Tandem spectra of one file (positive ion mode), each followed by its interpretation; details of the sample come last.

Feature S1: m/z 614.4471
57.0697 52 C4H9+
59.0489 108 C3H7O+
71.0853 77 C5H11+
73.0646 27
85.1010 97 C6H13+
87.0440 23
89.0595 200 C4H9O2+
117.0545 999 C5H9O3+
117.0912 35
133.0859 67 C6H13O3+
161.0806 44 C7H13O4+
177.1121 23
What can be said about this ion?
Likely formula C30H60O11 ([M+NH4]+, ion C30H64NO11+). Class: Carboxylic acids and derivatives. RT = 20.0 min.
Possible structures for C30H60O11 [M+NH4]+ (probability): 20% CCCCCCCCCCCOCCOCCOCCOCCOCCOCCOCCOCCOCC(=O)OC (in silico); 4% CCCCCCCCCCOCCOCCOCCOCCOCCOCCOCCOCCOCCC(=O)OC; 76% not listed

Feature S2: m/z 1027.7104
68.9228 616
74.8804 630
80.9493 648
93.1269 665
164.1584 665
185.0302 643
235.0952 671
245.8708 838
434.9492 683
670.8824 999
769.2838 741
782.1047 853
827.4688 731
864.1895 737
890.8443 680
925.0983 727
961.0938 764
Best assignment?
Unassigned. RT = 20.1 min

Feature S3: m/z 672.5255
57.0698 73 C4H9+
59.0490 999 C3H7O+
60.0524 25
97.1014 22
115.1118 115 C7H15O+
117.0910 169 C6H13O2+
173.1540 171 C10H21O2+
Identity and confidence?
Likely formula C34H70O11 ([M+NH4]+, ion C34H74NO11+). RT = 20.1 min.
Possible structures for C34H70O11 [M+NH4]+ (probability): 20% CCCCOC(C)COC(C)COC(C)COC(C)COC(C)COC(C)COC(C)COC(C)COC(C)COC(C)CO; 18% CCCCOCC(C)OCC(C)OCC(C)OCC(C)OCC(C)OCC(C)OCC(C)OCC(C)OCC(C)OCC(C)O (in silico); 62% not listed

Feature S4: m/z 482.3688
57.0697 42 C4H9+
59.0489 93 C3H7O+
71.0853 78 C5H11+
85.1009 75 C6H13+
87.0439 25
89.0595 310 C4H9O2+
103.0753 28
107.0704 28
117.0545 999 C5H9O3+
133.0859 178 C6H13O3+
161.0808 50 C7H13O4+
177.1123 36
Best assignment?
Likely formula C24H48O8 ([M+NH4]+, ion C24H52NO8+). RT = 20.2 min.
Possible structures for C24H48O8 [M+NH4]+ (probability): 17% CCCCCCCCCCCOCCOCCOCCOCCOCCOCC(=O)OC (in silico); 83% not listed

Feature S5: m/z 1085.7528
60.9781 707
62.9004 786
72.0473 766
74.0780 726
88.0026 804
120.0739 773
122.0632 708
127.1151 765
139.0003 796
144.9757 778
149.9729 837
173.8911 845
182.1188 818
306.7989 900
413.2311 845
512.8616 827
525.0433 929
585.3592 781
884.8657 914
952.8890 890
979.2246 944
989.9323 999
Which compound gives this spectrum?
Unknown. RT = 20.4 min

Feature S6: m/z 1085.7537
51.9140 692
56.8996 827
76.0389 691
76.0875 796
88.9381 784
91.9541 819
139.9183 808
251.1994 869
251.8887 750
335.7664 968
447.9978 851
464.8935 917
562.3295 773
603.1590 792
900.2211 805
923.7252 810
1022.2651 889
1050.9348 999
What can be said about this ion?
No annotation. RT = 20.4 min

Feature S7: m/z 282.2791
200.2011 999 C12H26NO+ (loss of C6H10)
201.2044 107
282.2794 420 precursor
Which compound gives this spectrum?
Likely formula C18H35NO ([M+H]+, ion C18H36NO+). RT = 20.5 min.
Possible structures for C18H35NO [M+H]+ (probability): 46% N-cyclohexyldodecanamide, CCCCCCCCCCCC(=O)NC1CCCCC1; 54% not listed

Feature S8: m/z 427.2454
109.1010 63 C8H13+
127.1118 41 C8H15O+
167.1044 999 C8H16NaO2+
168.1080 56
171.0054 136
189.0159 556 C8H6NaO4+
190.0191 40
301.1411 472 C16H22NaO4+
302.1443 74
315.1205 897 C16H20NaO5+
315.1517 27
316.1240 138
427.2457 991 precursor
Annotation?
Likely formula C24H36O5 ([M+Na]+, ion C24H36NaO5+). Class: Benzene and substituted derivatives. RT = 20.6 min.
Possible structures for C24H36O5 [M+Na]+ (probability): 8% CCCCC(CC)COC(=O)c1ccccc1C(=O)OCC(CC)CCC(C)=O (in silico); 5% 2-O-octanoyl 1-O-octyl benzene-1,2-dicarboxylate, CCCCCCCCOC(=O)c1ccccc1C(=O)OC(=O)CCCCCCC; 87% not listed

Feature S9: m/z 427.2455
109.1013 47 C8H13+
144.1495 28
153.0881 50 C7H14NaO2+
167.1043 550 C8H16NaO2+
169.8033 28
171.0051 96
189.0159 364 C8H6NaO4+
199.0717 30
236.2176 29
261.0604 32
301.1076 69
301.1425 305 C18H21O4+
315.1208 671 C16H20NaO5+
315.1564 70 C17H24NaO4+
427.2468 999 precursor
What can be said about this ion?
Likely formula C24H36O5 ([M+Na]+, ion C24H36NaO5+). Class: Benzene and substituted derivatives. RT = 20.6 min.
Possible structures for C24H36O5 [M+Na]+ (probability): 8% CCCCC(CC)COC(=O)c1ccccc1C(=O)OCC(CC)CCC(C)=O (in silico); 5% 2-O-octanoyl 1-O-octyl benzene-1,2-dicarboxylate, CCCCCCCCOC(=O)c1ccccc1C(=O)OC(=O)CCCCCCC; 87% not listed

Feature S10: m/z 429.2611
98.9840 71
101.0595 64 C5H9O2+
108.8659 44
111.0450 42
129.0549 222 C6H9O3+
135.8563 43
136.9434 44
137.0574 44 C6H10NaO2+
147.0657 145 C6H11O4+
158.8578 43
169.1200 341 C8H18NaO2+
171.0053 183
178.0576 52
189.0158 576 C8H6NaO4+
215.1282 261 C11H19O4+
240.8657 42
253.0478 50
270.0704 48
285.0732 935
301.1410 467 C16H22NaO4+
317.1355 999 C16H22NaO5+
397.2051 127
Best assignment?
The ion is C24H38NaO5+. RT = 20.7 min

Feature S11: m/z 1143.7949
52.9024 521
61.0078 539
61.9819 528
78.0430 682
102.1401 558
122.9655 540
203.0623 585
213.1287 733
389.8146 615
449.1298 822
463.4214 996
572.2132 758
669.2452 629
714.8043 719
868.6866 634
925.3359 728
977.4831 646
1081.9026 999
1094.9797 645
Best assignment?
No annotation. RT = 20.7 min

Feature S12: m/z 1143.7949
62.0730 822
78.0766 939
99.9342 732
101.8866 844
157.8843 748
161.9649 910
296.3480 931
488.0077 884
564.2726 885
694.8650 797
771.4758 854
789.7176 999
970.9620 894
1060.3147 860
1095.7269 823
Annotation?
No annotation. RT = 20.7 min

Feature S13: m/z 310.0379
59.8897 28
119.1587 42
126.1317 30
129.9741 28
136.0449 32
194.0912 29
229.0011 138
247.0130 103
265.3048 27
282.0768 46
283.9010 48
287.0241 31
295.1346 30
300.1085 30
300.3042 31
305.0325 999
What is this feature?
Not annotated. RT = 20.8 min

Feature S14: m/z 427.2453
109.1011 30
150.1043 42
167.1043 408 C8H16NaO2+
171.0052 47
189.0163 122 C8H6NaO4+
276.9049 31
301.1402 114 C16H22NaO4+
315.1204 999 C16H20NaO5+
385.2561 316
427.2465 569 precursor
Identity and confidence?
Likely formula C24H36O5 ([M+Na]+, ion C24H36NaO5+). RT = 21.0 min.
Possible structures for C24H36O5 [M+Na]+ (probability): 8% CCCCC(CC)COC(=O)c1ccccc1C(=O)OCC(CC)CCC(C)=O (in silico); 5% 2-O-octanoyl 1-O-octyl benzene-1,2-dicarboxylate, CCCCCCCCOC(=O)c1ccccc1C(=O)OC(=O)CCCCCCC; 87% not listed

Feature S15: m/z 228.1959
67.0540 134 C5H7+
69.0697 114 C5H9+
81.0697 355 C6H9+
83.0853 340 C6H11+
85.0646 64 C5H9O+
93.0697 104 C7H9+
95.0854 999 C7H11+
97.1011 274 C7H13+
107.0853 85 C8H11+
109.1011 693 C8H13+
111.0804 86 C7H11O+
119.0855 150 C9H11+
123.1169 130 C9H15+
133.1012 192 C10H13+ (loss of C3H13NO2)
137.0962 80
147.1169 99 C11H15+ (loss of C2H11NO2)
149.1326 87 C11H17+ (loss of C2H9NO2)
151.1481 99 C11H19+ (loss of C2H7NO2)
175.1483 456 C13H19+ (loss of 2 H2O + NH3)
193.1589 176 C13H21O+ (loss of H2O + NH3)
210.1854 406 C13H24NO+ (loss of H2O)
228.1967 68 precursor
Which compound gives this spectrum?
The ion is C13H26NO2+. Class: Fatty Acyls. RT = 21.1 min

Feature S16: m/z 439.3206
57.0697 102 C4H9+
109.1011 46 C8H13+
125.0961 22
139.0754 29
149.1325 29
151.1482 28
167.1431 33
195.1381 40 C12H19O2+
243.1380 38
257.1902 22
297.1851 119 C20H25O2+
298.1885 32
325.2524 23
326.1880 33
327.1950 30
353.2476 999 C24H33O2+ (loss of C5H10O)
354.2511 330
355.2603 21
439.3204 29 precursor
What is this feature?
The ion is C29H43O3+. RT = 21.1 min

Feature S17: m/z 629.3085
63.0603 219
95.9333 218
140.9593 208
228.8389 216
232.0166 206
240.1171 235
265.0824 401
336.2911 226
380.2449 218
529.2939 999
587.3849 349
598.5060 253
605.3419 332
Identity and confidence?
No confident match or formula. RT = 21.2 min

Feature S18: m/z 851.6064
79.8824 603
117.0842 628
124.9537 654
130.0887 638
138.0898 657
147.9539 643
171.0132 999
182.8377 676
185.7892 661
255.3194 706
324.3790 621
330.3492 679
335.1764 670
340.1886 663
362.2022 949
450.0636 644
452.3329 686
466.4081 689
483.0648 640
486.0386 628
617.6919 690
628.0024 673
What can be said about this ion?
No confident match or formula. RT = 21.2 min

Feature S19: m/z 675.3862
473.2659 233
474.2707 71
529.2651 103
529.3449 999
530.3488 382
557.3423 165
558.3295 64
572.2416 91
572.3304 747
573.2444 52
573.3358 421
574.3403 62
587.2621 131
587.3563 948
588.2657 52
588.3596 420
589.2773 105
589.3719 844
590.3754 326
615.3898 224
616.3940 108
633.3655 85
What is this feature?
Unknown. RT = 21.2 min

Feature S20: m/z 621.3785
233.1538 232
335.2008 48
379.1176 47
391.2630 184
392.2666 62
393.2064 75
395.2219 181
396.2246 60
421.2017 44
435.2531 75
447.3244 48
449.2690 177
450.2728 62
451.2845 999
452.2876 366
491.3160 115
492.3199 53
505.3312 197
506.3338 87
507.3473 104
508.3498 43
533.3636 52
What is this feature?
Unassigned. RT = 21.3 min

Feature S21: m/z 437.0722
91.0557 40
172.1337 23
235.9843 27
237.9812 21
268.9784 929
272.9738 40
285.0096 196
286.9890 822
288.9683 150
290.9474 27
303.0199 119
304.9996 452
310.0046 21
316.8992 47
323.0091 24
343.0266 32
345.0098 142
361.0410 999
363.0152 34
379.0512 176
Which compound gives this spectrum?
No annotation. RT = 21.3 min

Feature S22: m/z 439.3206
177.0910 135 C11H13O2+
233.1536 999 C15H21O2+
234.1570 112
327.1953 104 C21H27O3+
383.2581 397 C25H35O3+ (loss of C4H8)
384.2613 89
439.3206 848 precursor
Which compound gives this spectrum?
Likely formula C29H42O3 ([M+H]+, ion C29H43O3+). Class: Benzene and substituted derivatives. RT = 21.4 min.
Possible structures for C29H42O3 [M+H]+ (probability): 30% bis(3,5-ditert-butyl-4-hydroxyphenyl)methanone, CC(C)(C)c1cc(C(=O)c2cc(C(C)(C)C)c(O)c(C(C)(C)C)c2)cc(C(C)(C)C)c1O; 22% (2,4-ditert-butylphenyl) 3,5-ditert-butyl-4-hydroxybenzoate, CC(C)(C)c1ccc(OC(=O)c2cc(C(C)(C)C)c(O)c(C(C)(C)C)c2)c(C(C)(C)C)c1; 7% bis(2,6-ditert-butyl-4-hydroxyphenyl)methanone, CC(C)(C)c1cc(O)cc(C(C)(C)C)c1C(=O)c1c(C(C)(C)C)cc(O)cc1C(C)(C)C; 4% bis(2,5-ditert-butyl-4-hydroxyphenyl)methanone, CC(C)(C)c1cc(C(=O)c2cc(C(C)(C)C)c(O)cc2C(C)(C)C)c(C(C)(C)C)cc1O; 4% bis(2,3-ditert-butyl-4-hydroxyphenyl)methanone, CC(C)(C)c1c(O)ccc(C(=O)c2ccc(O)c(C(C)(C)C)c2C(C)(C)C)c1C(C)(C)C; 33% not listed

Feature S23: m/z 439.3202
177.0907 119 C11H13O2+
233.1536 999 C15H21O2+
311.9798 21
327.1959 111 C21H27O3+
353.2493 39
383.2577 463 C25H35O3+ (loss of C4H8)
439.3206 984 precursor
Annotation?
Likely formula C29H42O3 ([M+H]+, ion C29H43O3+). RT = 21.4 min.
Possible structures for C29H42O3 [M+H]+ (probability): 24% bis(3,5-ditert-butyl-4-hydroxyphenyl)methanone, CC(C)(C)c1cc(C(=O)c2cc(C(C)(C)C)c(O)c(C(C)(C)C)c2)cc(C(C)(C)C)c1O; 17% (2,4-ditert-butylphenyl) 3,5-ditert-butyl-4-hydroxybenzoate, CC(C)(C)c1ccc(OC(=O)c2cc(C(C)(C)C)c(O)c(C(C)(C)C)c2)c(C(C)(C)C)c1; 5% bis(2,5-ditert-butyl-4-hydroxyphenyl)methanone, CC(C)(C)c1cc(C(=O)c2cc(C(C)(C)C)c(O)cc2C(C)(C)C)c(C(C)(C)C)cc1O; 3% bis(2,6-ditert-butyl-4-hydroxyphenyl)methanone, CC(C)(C)c1cc(O)cc(C(C)(C)C)c1C(=O)c1c(C(C)(C)C)cc(O)cc1C(C)(C)C; 3% bis(2,3-ditert-butyl-4-hydroxyphenyl)methanone, CC(C)(C)c1c(O)ccc(C(=O)c2ccc(O)c(C(C)(C)C)c2C(C)(C)C)c1C(C)(C)C; 48% not listed

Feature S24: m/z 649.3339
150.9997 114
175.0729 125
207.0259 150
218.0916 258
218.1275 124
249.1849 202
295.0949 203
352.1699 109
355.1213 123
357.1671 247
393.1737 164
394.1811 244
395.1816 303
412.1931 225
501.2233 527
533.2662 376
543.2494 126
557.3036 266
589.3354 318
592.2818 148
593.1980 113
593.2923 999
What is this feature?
No confident match or formula. RT = 21.4 min

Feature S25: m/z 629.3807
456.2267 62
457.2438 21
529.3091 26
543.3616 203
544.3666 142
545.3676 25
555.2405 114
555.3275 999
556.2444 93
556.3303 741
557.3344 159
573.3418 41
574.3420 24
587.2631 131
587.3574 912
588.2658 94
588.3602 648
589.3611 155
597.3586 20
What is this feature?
Unassigned. RT = 21.5 min

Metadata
Mass spectrometer: Q Exactive
Study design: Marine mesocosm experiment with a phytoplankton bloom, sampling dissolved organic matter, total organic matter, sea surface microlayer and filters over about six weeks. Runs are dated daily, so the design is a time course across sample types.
Run type: blank
Data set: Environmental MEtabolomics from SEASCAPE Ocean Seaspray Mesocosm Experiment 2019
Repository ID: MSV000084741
